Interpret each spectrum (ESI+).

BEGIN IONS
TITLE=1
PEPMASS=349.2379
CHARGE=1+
133.1012 95 C10H13+
147.1169 130 C11H15+
173.0966 96 C12H13O+
201.1638 191 C15H21+
225.1641 109
243.1748 198 C17H23O+
275.2006 999 C18H27O2+ loss of C3H6O2
285.1848 173 C19H25O2+ loss of C2H8O2
317.2108 211 C20H29O3+ loss of CH4O
349.2377 194 C21H33O4+ (precursor)
END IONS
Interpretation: Composition C21H33O4+; not identified further. (p = 1.00). Retention 10.5 min.

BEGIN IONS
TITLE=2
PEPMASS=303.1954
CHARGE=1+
121.1012 999 C9H13+
163.1118 243 C11H15O+
171.1169 201 C13H15+
173.0962 253 C12H13O+
191.1066 356 C12H15O2+
243.1743 285 C17H23O+ loss of C2H4O2
257.1899 403 C18H25O+ loss of CH2O2
271.1688 165 C18H23O2+ loss of CH4O
275.2004 359 C18H27O2+ loss of CO
303.1946 537 C19H27O3+ (precursor)
END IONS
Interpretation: Composition C19H27O3+; not identified further. (p = 0.99). Retention 10.1 min.

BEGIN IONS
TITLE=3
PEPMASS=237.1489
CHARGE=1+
95.0856 77 C7H11+
107.0856 100 C8H11+
121.1010 108 C9H13+
135.0806 107 C9H11O+
153.0912 186 C9H13O2+ loss of C5H8O
173.1331 93 C13H17+ loss of CH2O2 + H2O
177.0913 74 C11H13O2+ loss of C3H8O
209.1534 91 C13H21O2+ loss of CO
219.1379 149 C14H19O2+ loss of H2O
237.1491 999 C14H21O3+ (precursor)
END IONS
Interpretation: Composition C14H21O3+; not identified further. (p = 1.00). Retention 10.0 min.

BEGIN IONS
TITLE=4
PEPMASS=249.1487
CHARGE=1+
85.0649 746 C5H9O+
121.0284 135 C7H5O2+
149.0598 999 C9H9O2+
161.0964 95 C11H13O+ loss of C4H8O2
175.1120 288 C12H15O+ loss of C3H6O2
188.9683 103
189.0909 94 C12H13O2+ loss of C3H8O
189.1269 185 C13H17O+ loss of C2H4O2
217.1225 250 C14H17O2+ loss of CH4O
249.1472 367 C15H21O3+ (precursor)
END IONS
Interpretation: Composition C15H21O3+; not identified further. (p = 1.00). Retention 9.9 min.

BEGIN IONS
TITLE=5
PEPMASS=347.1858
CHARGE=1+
93.0701 421 C7H9+
107.0857 441 C8H11+
119.0857 346 C9H11+
121.1012 470 C9H13+
269.1537 390 C18H21O2+ loss of C2H6O3
287.1648 460 C18H23O3+ loss of C2H4O2
315.1587 441 C19H23O4+ loss of CH4O
329.1740 432 C20H25O4+ loss of H2O
329.2117 374
347.1845 999 C20H27O5+ (precursor)
END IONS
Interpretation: Composition C20H27O5+; not identified further. (p = 1.00). Retention 9.7 min.

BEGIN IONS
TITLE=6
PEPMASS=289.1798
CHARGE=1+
145.1013 184 C11H13+
159.1169 202 C12H15+
171.1168 471 C13H15+
173.1320 188 C13H17+
187.1115 198 C13H15O+
229.1227 269 C15H17O2+ loss of C3H8O
229.1584 298 C16H21O+ loss of C2H4O2
243.1748 258 C17H23O+ loss of CH2O2
271.1692 513 C18H23O2+ loss of H2O
289.1794 999 C18H25O3+ (precursor)
END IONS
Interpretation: Composition C18H25O3+; not identified further. (p = 1.00). Retention 9.5 min.

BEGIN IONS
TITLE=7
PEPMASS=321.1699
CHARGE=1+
83.0493 560 C5H7O+
133.1012 554 C10H13+
161.0962 335 C11H13O+
225.1275 255 C16H17O+ loss of C2H8O4
243.1380 338 C16H19O2+ loss of C2H6O3
253.1223 359 C17H17O2+ loss of CH8O3
271.1332 282 C17H19O3+ loss of CH6O2
285.1487 261 C18H21O3+ loss of 2 H2O
303.1591 778 C18H23O4+ loss of H2O
321.1701 999 C18H25O5+ (precursor)
END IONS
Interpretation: Composition C18H25O5+; not identified further. (p = 1.00). Retention 9.6 min.

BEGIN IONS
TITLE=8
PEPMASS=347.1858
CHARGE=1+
119.0856 275 C9H11+
145.1008 275 C11H13+
171.1168 290 C13H15+
269.1537 391 C18H21O2+ loss of C2H6O3
287.1646 316 C18H23O3+ loss of C2H4O2
297.0871 385
301.1802 272 C19H25O3+ loss of CH2O2
315.1586 265 C19H23O4+ loss of CH4O
329.1747 647 C20H25O4+ loss of H2O
347.1847 999 C20H27O5+ (precursor)
END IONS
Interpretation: Composition C20H27O5+; not identified further. (p = 1.00). Retention 9.6 min.

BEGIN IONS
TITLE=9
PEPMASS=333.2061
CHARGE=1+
95.0856 279 C7H11+
145.1011 250 C11H13+
171.1176 253 C13H15+
238.1883 286
255.1749 287 C18H23O+ loss of C2H6O3
273.1850 253 C18H25O2+ loss of C2H4O2
287.1993 295
301.1798 320 C19H25O3+ loss of CH4O
315.1953 540 C20H27O3+ loss of H2O
333.2053 999 C20H29O4+ (precursor)
END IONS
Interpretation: Composition C20H29O4+; not identified further. (p = 0.99). Retention 10.0 min.

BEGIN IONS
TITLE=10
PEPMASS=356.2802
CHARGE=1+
81.0701 457 C6H9+
83.0857 263 C6H11+
93.0701 343 C7H9+
95.0856 491 C7H11+
121.1013 347 C9H13+
156.1386 275 C9H18NO+
200.1282 278 C10H18NO3+
292.2272 463 C18H30NO2+ loss of C2H8O2
324.2536 238 C19H34NO3+ loss of CH4O
356.2811 999 C20H38NO4+ (precursor)
END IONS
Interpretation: Composition C20H38NO4+; not identified further. (p = 1.00). Retention 10.6 min.

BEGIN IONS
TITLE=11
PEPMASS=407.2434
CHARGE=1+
119.0857 90 C9H11+
231.1015 100 C14H15O3+
259.1325 82 C16H19O3+
287.1276 315
301.1797 443 C19H25O3+
311.2003 105 C21H27O2+ loss of C2H8O4
329.2112 317 C21H29O3+ loss of C2H6O3
339.1959 152 C22H27O3+ loss of CH8O3
357.2065 999 C22H29O4+ loss of CH6O2
375.2187 128
END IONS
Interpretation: Likely formula C23H34O6 ([M+H]+, ion C23H35O6+). (p = 0.90). Retention 9.9 min.

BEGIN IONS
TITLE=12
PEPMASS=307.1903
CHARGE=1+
107.0857 403 C8H11+
119.0856 406 C9H11+
121.1010 367 C9H13+
167.0700 365 C9H11O3+
247.1695 476 C16H23O2+ loss of C2H4O2
261.1846 502 C17H25O2+ loss of CH2O2
271.1692 451 C18H23O2+ loss of 2 H2O
275.1636 370 C17H23O3+ loss of CH4O
289.1799 900 C18H25O3+ loss of H2O
307.1903 999 C18H27O4+ (precursor)
END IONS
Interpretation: Composition C18H27O4+; not identified further. (p = 1.00). Retention 9.6 min.

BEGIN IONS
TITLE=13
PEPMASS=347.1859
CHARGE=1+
81.0701 625 C6H9+
93.0701 421 C7H9+
95.0856 999 C7H11+
107.0856 428 C8H11+
109.1011 573 C8H13+
119.0857 371 C9H11+
121.1014 613 C9H13+
145.1014 396 C11H13+
279.2309 445
347.1840 835 C20H27O5+ (precursor)
END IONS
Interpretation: Composition C20H27O5+; not identified further. (p = 0.98). Retention 10.0 min.

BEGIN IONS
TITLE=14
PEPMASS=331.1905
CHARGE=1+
93.0700 902 C7H9+
153.0912 515 C9H13O2+
175.0156 241
211.1119 240 C15H15O+
225.1280 212 C16H17O+
253.1226 316 C17H17O2+ loss of C3H10O2
271.1683 243 C18H23O2+ loss of C2H4O2
285.1846 378 C19H25O2+ loss of CH2O2
313.1797 430 C20H25O3+ loss of H2O
331.1902 999 C20H27O4+ (precursor)
END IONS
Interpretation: Composition C20H27O4+; not identified further. (p = 1.00). Retention 9.5 min.

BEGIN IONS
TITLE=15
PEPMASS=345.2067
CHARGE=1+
81.0699 225 C6H9+
109.1012 215 C8H13+
135.0441 999 C8H7O2+
161.0961 685 C11H13O+
253.1575 208
267.1743 214 C19H23O+ loss of C2H6O3
313.1779 336
313.2192 362
327.1952 248 C21H27O3+ loss of H2O
345.2055 747 C21H29O4+ (precursor)
END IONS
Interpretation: Composition C21H29O4+; not identified further. (p = 1.00). Retention 10.5 min.

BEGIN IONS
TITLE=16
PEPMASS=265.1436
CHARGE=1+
107.0492 510 C7H7O+
149.0599 177 C9H9O2+
159.0443 121
159.1166 109 C12H15+
177.0548 745 C10H9O3+ loss of C5H12O
187.1119 195 C13H15O+ loss of C2H6O3
205.1226 467 C13H17O2+ loss of C2H4O2
215.1071 141 C14H15O2+ loss of CH6O2
233.1175 388 C14H17O3+ loss of CH4O
265.1436 999 C15H21O4+ (precursor)
END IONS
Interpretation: Composition C15H21O4+; not identified further. (p = 1.00). Retention 9.8 min.

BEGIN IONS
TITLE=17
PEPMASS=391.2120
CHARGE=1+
105.0700 226 C8H9+
119.0855 197 C9H11+
121.1012 185 C9H13+
149.0235 999 C8H5O3+
313.1790 197 C20H25O3+ loss of C2H6O3
331.1912 214 C20H27O4+ loss of C2H4O2
341.1754 200 C21H25O4+ loss of CH6O2
359.1819 262
373.2000 214 C22H29O5+ loss of H2O
391.2128 591 C22H31O6+ (precursor)
END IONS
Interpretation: Composition C22H31O6+; not identified further. (p = 1.00). Retention 9.5 min.

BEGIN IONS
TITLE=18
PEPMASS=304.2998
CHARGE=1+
91.0543 422 C7H7+
212.2374 254 C14H30N+ loss of C7H8
304.2995 999 C21H38N+ (precursor)
END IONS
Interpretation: [M]+ of C21H38N: Benzododecinium, CCCCCCCCCCCC[N+](C)(C)Cc1ccccc1, or an isomer much like it. (p = 0.97). Retention 10.1 min.
Chance of each structure for C21H38N [M]+: Benzododecinium, CCCCCCCCCCCC[N+](C)(C)Cc1ccccc1 97%; other 3%

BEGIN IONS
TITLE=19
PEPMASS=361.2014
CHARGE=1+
151.1115 307 C10H15O+
269.1534 235 C18H21O2+ loss of C3H8O3
283.1694 310 C19H23O2+ loss of C2H6O3
287.1639 339 C18H23O3+ loss of C3H6O2
299.1999 230 C20H27O2+ loss of CH2O3
301.1794 336 C19H25O3+ loss of C2H4O2
311.1641 217 C20H23O3+ loss of CH6O2
329.1746 341 C20H25O4+ loss of CH4O
343.1905 999 C21H27O4+ loss of H2O
361.2003 864 C21H29O5+ (precursor)
END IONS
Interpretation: Composition C21H29O5+; not identified further. (p = 1.00). Retention 9.6 min.

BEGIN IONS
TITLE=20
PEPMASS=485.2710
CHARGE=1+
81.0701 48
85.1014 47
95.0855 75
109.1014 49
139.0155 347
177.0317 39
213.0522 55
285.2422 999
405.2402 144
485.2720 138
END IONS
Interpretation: Unknown. Retention 9.7 min.

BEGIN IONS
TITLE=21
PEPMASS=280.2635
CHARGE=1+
81.0701 999 C6H9+
83.0855 384 C6H11+
95.0855 987 C7H11+
109.1012 796 C8H13+
123.1167 348 C9H15+
133.1010 400 C10H13+
147.1168 362 C11H15+
245.2268 765 C18H29+ loss of H2O + NH3
263.2370 801 C18H31O+ loss of NH3
280.2635 710 C18H34NO+ (precursor)
END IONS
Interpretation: Composition C18H34NO+; not identified further. (p = 0.99). Retention 10.4 min.

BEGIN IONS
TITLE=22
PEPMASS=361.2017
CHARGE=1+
95.0857 180 C7H11+
145.1011 153 C11H13+
173.0966 160 C12H13O+
219.1022 344 C13H15O3+
234.1254 510 C14H18O3+•
269.1538 194 C18H21O2+ loss of C3H8O3
283.1705 197 C19H23O2+ loss of C2H6O3
329.1741 204 C20H25O4+ loss of CH4O
343.1899 217 C21H27O4+ loss of H2O
361.2004 999 C21H29O5+ (precursor)
END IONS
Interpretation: Composition C21H29O5+; not identified further. (p = 1.00). Retention 9.9 min.

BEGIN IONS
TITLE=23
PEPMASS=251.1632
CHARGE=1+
119.0856 38
131.0857 86 C10H11+
145.1012 112 C11H13+
147.1164 29
173.1326 456 C13H17+ loss of C2H6O3
177.0910 28
191.1068 78 C12H15O2+ loss of C3H8O
191.1431 118 C13H19O+ loss of C2H4O2
219.1382 999 C14H19O2+ loss of CH4O
251.1626 403 C15H23O3+ (precursor)
END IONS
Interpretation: Level 4: C15H22O3 | [M+H]+. Retention 9.6 min.

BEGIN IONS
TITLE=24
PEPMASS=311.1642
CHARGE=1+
81.0701 68 C6H9+
95.0857 50 C7H11+
121.1013 71 C9H13+
141.1274 81 C9H17O+
222.1042 492 C16H14O+•
223.1121 36
251.1431 999 C18H19O+ loss of C2H4O2
279.1379 732 C19H19O2+ loss of CH4O
279.2312 51
311.1633 62 C20H23O3+ (precursor)
END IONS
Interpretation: Composition C20H23O3+; not identified further. (p = 0.99). Retention 10.6 min.

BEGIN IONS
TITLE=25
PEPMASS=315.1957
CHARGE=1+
145.1015 185 C11H13+
187.1121 243 C13H15O+
195.1173 204 C15H15+
199.1124 196 C14H15O+
213.1275 197 C15H17O+
255.1376 192 C17H19O2+ loss of C3H8O
269.1899 272 C19H25O+ loss of CH2O2
283.1335 187
297.1847 448 C20H25O2+ loss of H2O
315.1955 999 C20H27O3+ (precursor)
END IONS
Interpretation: Composition C20H27O3+; not identified further. (p = 0.99). Retention 9.7 min.

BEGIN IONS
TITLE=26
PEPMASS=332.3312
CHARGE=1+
91.0542 448 C7H7+
240.2686 280 C16H34N+ loss of C7H8
332.3310 999 C23H42N+ (precursor)
END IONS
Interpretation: [M]+ of C23H42N: Benzyl-dimethyl-tetradecylammonium, CCCCCCCCCCCCCC[N+](C)(C)Cc1ccccc1, or an isomer much like it. (p = 0.96). Retention 10.4 min.
Chance of each structure for C23H42N [M]+: Benzyl-dimethyl-tetradecylammonium, CCCCCCCCCCCCCC[N+](C)(C)Cc1ccccc1 96%; other 4%

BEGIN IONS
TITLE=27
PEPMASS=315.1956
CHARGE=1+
93.0700 187 C7H9+
107.0857 214 C8H11+
145.1012 176 C11H13+
149.0597 197 C9H9O2+
157.1014 187 C12H13+
171.1170 293 C13H15+
199.1117 258 C14H15O+
255.1748 273 C18H23O+ loss of C2H4O2
297.1839 305 C20H25O2+ loss of H2O
315.1953 999 C20H27O3+ (precursor)
END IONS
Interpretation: Composition C20H27O3+; not identified further. (p = 1.00). Retention 10.1 min.

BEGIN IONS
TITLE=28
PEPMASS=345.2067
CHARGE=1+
83.0492 249 C5H7O+
171.1170 208 C13H15+
225.1274 220 C16H17O+
285.1483 249 C18H21O3+ loss of C3H8O
285.1851 221 C19H25O2+ loss of C2H4O2
299.1998 216 C20H27O2+ loss of CH2O2
313.1798 335 C20H25O3+ loss of CH4O
327.1584 251
327.1954 399 C21H27O3+ loss of H2O
345.2064 999 C21H29O4+ (precursor)
END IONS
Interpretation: Composition C21H29O4+; not identified further. (p = 1.00). Retention 9.5 min.

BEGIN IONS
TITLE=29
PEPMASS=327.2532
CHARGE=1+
81.0701 59 C6H9+
85.1014 74 C6H13+
95.0856 43 C7H11+
109.1013 61 C8H13+
113.0961 79 C7H13O+
165.1276 169 C11H17O+
277.2162 506 C18H29O2+ loss of CH6O2
295.2267 999 C18H31O3+ loss of CH4O
309.2425 66 C19H33O3+ loss of H2O
327.2516 177 C19H35O4+ (precursor)
END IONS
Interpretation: Likely formula C19H34O4 ([M+H]+, ion C19H35O4+). (p = 0.99). Retention 10.6 min.
Chance of each structure for C19H34O4 [M+H]+: methyl 9,12-dioxooctadecanoate, CCCCCCC(=O)CCC(=O)CCCCCCCC(=O)OC 22%; methyl 8,11-dioxooctadecanoate, CCCCCCCC(=O)CCC(=O)CCCCCCC(=O)OC 3%; other 75%

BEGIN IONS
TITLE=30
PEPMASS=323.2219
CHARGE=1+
81.0701 559 C6H9+
95.0856 438 C7H11+
107.0856 465 C8H11+
109.0649 483 C7H9O+
119.0856 486 C9H11+
121.1013 486 C9H13+
123.1169 628 C9H15+
139.1118 999 C9H15O+
161.1326 907 C12H17+
305.2118 511 C19H29O3+ loss of H2O
END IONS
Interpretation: Composition C19H31O4+; not identified further. (p = 1.00). Retention 10.6 min.

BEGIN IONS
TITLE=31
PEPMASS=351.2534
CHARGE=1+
119.0857 384 C9H11+
121.1013 460 C9H13+
127.1120 535 C8H15O+
133.1012 396 C10H13+
145.1013 411 C11H13+
155.1067 374 C9H15O2+
163.1118 690 C11H15O+
247.1697 700 C16H23O2+
273.1848 429 C18H25O2+ loss of C3H10O2
333.2410 999 C21H33O3+ loss of H2O
END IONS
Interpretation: Composition C21H35O4+; not identified further. (p = 1.00). Retention 9.9 min.

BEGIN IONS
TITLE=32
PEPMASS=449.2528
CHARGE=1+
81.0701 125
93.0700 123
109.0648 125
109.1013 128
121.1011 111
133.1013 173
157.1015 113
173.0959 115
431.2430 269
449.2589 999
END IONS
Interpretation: Unassigned. Retention 9.6 min.

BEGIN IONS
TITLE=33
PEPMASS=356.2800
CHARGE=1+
89.0597 223
93.0699 61 C7H9+
121.0648 508 C8H9O+
133.0859 149
139.0753 67 C8H11O2+
147.0807 31
165.0911 426 C10H13O2+
209.1172 35
227.1279 999 C12H19O4+
320.2560 142
END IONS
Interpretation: Composition C20H38NO4+; not identified further. Likely class: Benzene and substituted derivatives. (p = 1.00). Retention 10.4 min.

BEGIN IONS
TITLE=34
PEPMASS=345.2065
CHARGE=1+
81.0700 111 C6H9+
95.0856 126 C7H11+
121.1013 112 C9H13+
171.1170 189 C13H15+
213.1274 207 C15H17O+
241.1224 592 C16H17O2+
295.1682 107 C20H23O2+ loss of CH6O2
299.2006 121 C20H27O2+ loss of CH2O2
313.1793 828 C20H25O3+ loss of CH4O
345.2059 999 C21H29O4+ (precursor)
END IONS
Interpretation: Composition C21H29O4+; not identified further. (p = 1.00). Retention 10.3 min.

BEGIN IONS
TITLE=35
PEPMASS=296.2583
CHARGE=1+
81.0701 312 C6H9+
95.0856 298 C7H11+
109.1012 438 C8H13+
127.1117 999 C8H15O+
135.1169 404 C10H15+
153.1274 175 C10H17O+
169.1224 498 C10H17O2+
261.2214 180 C18H29O+ loss of H2O + NH3
279.2316 949 C18H31O2+ loss of NH3
296.2583 268 C18H34NO2+ (precursor)
END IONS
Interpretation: Composition C18H34NO2+; not identified further. (p = 0.98). Retention 10.2 min.

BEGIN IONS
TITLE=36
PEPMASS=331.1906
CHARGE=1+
111.0443 304 C6H7O2+
119.0856 218 C9H11+
157.1015 211 C12H13+
211.1487 210 C16H19+
271.1690 299 C18H23O2+ loss of C2H4O2
285.1843 310 C19H25O2+ loss of CH2O2
296.1739 245
299.1635 253 C19H23O3+ loss of CH4O
313.1797 450 C20H25O3+ loss of H2O
331.1902 999 C20H27O4+ (precursor)
END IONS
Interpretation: Composition C20H27O4+; not identified further. (p = 0.99). Retention 9.7 min.

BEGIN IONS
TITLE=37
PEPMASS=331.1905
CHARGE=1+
109.0649 319 C7H9O+
171.1170 364 C13H15+
211.1480 331 C16H19+
213.1273 243 C15H17O+
253.1586 464 C18H21O+ loss of C2H6O3
271.1691 787 C18H23O2+ loss of C2H4O2
285.1845 251 C19H25O2+ loss of CH2O2
299.1648 245 C19H23O3+ loss of CH4O
313.1798 368 C20H25O3+ loss of H2O
331.1900 999 C20H27O4+ (precursor)
END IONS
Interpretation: Composition C20H27O4+; not identified further. (p = 1.00). Retention 9.8 min.

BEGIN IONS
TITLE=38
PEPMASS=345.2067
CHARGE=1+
81.0700 350 C6H9+
95.0856 269 C7H11+
107.0855 296 C8H11+
109.1011 371 C8H13+
119.0857 248 C9H11+
121.1014 262 C9H13+
277.2158 315
313.1797 326 C20H25O3+ loss of CH4O
327.1949 353 C21H27O3+ loss of H2O
345.2053 999 C21H29O4+ (precursor)
END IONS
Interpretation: Composition C21H29O4+; not identified further. (p = 1.00). Retention 10.0 min.

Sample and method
Source given for the study: environmental samples
Instrument: Q Exactive
Study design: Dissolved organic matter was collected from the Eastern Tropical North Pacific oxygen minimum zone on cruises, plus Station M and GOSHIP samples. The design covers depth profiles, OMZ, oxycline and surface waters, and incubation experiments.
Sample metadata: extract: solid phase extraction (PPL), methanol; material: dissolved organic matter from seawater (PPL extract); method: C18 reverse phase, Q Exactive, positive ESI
Data set: Lab ETNP 2017 and 2018
